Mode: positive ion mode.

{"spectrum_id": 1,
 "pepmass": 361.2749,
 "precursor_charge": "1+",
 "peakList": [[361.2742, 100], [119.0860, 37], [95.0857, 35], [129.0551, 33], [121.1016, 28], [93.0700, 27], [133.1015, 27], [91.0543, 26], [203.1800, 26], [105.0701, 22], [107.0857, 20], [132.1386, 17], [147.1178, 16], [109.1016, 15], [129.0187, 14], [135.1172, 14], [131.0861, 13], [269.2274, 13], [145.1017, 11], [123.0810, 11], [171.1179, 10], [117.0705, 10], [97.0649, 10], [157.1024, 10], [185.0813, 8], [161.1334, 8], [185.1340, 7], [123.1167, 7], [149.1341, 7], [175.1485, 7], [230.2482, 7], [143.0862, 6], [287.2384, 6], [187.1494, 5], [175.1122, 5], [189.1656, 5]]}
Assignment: Ion formula C23H37O3+; adduct and structure open. Estimated probability 1.00. Retention time: 6.8 min.
Fragment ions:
  91.0543 C7H7+
  93.0700 C7H9+
  95.0857 C7H11+
  97.0649 C6H9O+
  105.0701 C8H9+
  107.0857 C8H11+
  109.1016 C8H13+
  117.0705 C9H9+
  119.0860 C9H11+
  121.1016 C9H13+
  123.0810 C8H11O+
  123.1167 C9H15+
  129.0551 C6H9O3+
  131.0861 C10H11+
  133.1015 C10H13+
  135.1172 C10H15+
  143.0862 C11H11+
  145.1017 C11H13+
  147.1178 C11H15+
  157.1024 C12H13+
  161.1334 C12H17+
  171.1179 C13H15+
  175.1122 C12H15O+
  175.1485 C13H19+
  185.1340 C14H17+
  187.1494 C14H19+
  203.1800 C15H23+
  269.2274 C20H29+
  287.2384 C20H31O+
  361.2742 C23H37O3+ precursor

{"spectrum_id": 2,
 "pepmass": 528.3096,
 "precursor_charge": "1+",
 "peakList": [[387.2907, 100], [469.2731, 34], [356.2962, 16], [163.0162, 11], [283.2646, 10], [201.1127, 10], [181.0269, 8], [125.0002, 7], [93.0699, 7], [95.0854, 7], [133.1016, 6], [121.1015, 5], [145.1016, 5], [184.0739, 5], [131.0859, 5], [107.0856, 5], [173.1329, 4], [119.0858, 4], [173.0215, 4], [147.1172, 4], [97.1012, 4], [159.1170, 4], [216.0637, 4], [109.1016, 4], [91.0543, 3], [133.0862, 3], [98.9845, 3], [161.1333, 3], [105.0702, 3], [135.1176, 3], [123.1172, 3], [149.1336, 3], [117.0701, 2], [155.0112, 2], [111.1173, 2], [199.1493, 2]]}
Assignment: Ion formula C27H47NO7P+; adduct and structure open. Estimated probability 1.00. Retention time: 7.2 min.
Fragment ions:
  93.0699 C7H9+
  95.0854 C7H11+
  97.1012 C7H13+
  107.0856 C8H11+
  119.0858 C9H11+
  121.1015 C9H13+
  125.0002 C2H6O4P+
  131.0859 C10H11+
  133.1016 C10H13+
  145.1016 C11H13+
  147.1172 C11H15+
  163.0162 C5H8O4P+
  173.0215 C3H10O6P+
  173.1329 C13H17+
  181.0269 C5H10O5P+
  184.0739 C5H15NO4P+
  201.1127 C10H17O4+
  283.2646 C18H35O2+
  356.2962 C24H38NO+
  387.2907 C25H39O3+
  469.2731 C25H42O6P+

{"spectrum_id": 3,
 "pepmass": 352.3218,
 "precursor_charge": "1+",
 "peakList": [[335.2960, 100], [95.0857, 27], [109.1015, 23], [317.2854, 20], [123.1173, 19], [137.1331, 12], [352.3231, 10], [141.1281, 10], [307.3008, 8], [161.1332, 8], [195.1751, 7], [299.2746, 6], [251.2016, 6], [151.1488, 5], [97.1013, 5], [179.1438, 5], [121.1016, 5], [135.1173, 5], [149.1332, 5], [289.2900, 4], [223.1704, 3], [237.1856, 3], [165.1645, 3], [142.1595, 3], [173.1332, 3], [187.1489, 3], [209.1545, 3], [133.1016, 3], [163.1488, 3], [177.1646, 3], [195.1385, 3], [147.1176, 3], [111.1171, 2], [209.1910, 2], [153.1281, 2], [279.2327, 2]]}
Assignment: Ion formula C22H42NO2+; adduct and structure open. Estimated probability 0.99. Retention time: 7.8 min.
Fragment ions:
  95.0857 C7H11+
  97.1013 C7H13+
  109.1015 C8H13+
  121.1016 C9H13+
  123.1173 C9H15+
  135.1173 C10H15+
  137.1331 C10H17+
  141.1281 C9H17O+
  149.1332 C11H17+
  151.1488 C11H19+
  161.1332 C12H17+
  179.1438 C12H19O+
  195.1751 C13H23O+
  251.2016 C16H27O2+
  289.2900 C21H37+
  299.2746 C22H35+
  307.3008 C21H39O+
  317.2854 C22H37O+
  335.2960 C22H39O2+
  352.3231 C22H42NO2+ precursor

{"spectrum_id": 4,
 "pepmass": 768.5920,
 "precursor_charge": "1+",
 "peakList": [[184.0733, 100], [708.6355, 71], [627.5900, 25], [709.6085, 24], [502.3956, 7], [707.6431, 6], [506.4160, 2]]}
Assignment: [M+H]+ of PC O-36:4, C44H82NO7P (rule-based lipid annotation). Only the total of carbons and double bonds is known. Retention time: 20.2 min.
Fragment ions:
  184.0733 C5H15NO4P+

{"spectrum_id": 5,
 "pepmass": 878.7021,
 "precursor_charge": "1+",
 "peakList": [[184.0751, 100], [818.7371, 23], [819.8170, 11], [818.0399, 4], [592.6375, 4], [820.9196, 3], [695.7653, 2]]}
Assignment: Level 3: PC O-44:5 | C52H96NO7P | [M+H]+. Only the total of carbons and double bonds is known. Retention time: 24.0 min.

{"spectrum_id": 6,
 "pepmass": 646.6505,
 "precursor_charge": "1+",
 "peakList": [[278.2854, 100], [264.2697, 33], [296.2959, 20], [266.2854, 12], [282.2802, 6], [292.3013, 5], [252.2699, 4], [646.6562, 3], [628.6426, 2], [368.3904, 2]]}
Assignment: [M+H-H2O]+ of Cer 43:1;O2, C43H85NO3 (rule-based lipid annotation). Retention time: 25.6 min.
Fragment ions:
  264.2697 C18H34N+
  266.2854 C18H36N+
  278.2854 C19H36N+
  282.2802 C18H36NO+
  292.3013 C20H38N+
  296.2959 C19H38NO+
  646.6562 C43H84NO2+ precursor

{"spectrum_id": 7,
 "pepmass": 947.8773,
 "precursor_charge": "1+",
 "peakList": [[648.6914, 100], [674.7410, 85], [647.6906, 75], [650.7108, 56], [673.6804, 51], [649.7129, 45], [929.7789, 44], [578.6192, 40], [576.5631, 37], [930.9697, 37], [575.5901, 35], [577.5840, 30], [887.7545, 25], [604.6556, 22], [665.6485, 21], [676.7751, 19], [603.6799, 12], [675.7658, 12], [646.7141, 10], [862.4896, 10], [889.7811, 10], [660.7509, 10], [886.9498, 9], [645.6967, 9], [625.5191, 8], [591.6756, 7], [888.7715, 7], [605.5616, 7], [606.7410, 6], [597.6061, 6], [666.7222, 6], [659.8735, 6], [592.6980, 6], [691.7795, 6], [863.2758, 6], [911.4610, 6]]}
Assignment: Ion formula C59H115N2O6+; adduct and structure open. Another ion of the same compound would help confirm this. Estimated probability 0.98. Retention time: 29.6 min.
Fragment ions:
  575.5901 C38H75N2O+
  603.6799 C43H87+
  605.5616 C38H73N2O3+
  625.5191 C36H69N2O6+
  665.6485 C43H85O4+
  691.7795 C47H99N2+

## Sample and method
Instrument: LTQ Velos ETD
Study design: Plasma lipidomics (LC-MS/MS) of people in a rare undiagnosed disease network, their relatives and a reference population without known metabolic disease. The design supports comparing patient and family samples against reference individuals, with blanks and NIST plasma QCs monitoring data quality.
Run type: pooled QC
Method: LC-MS/MS lipidomics positive mode
Study: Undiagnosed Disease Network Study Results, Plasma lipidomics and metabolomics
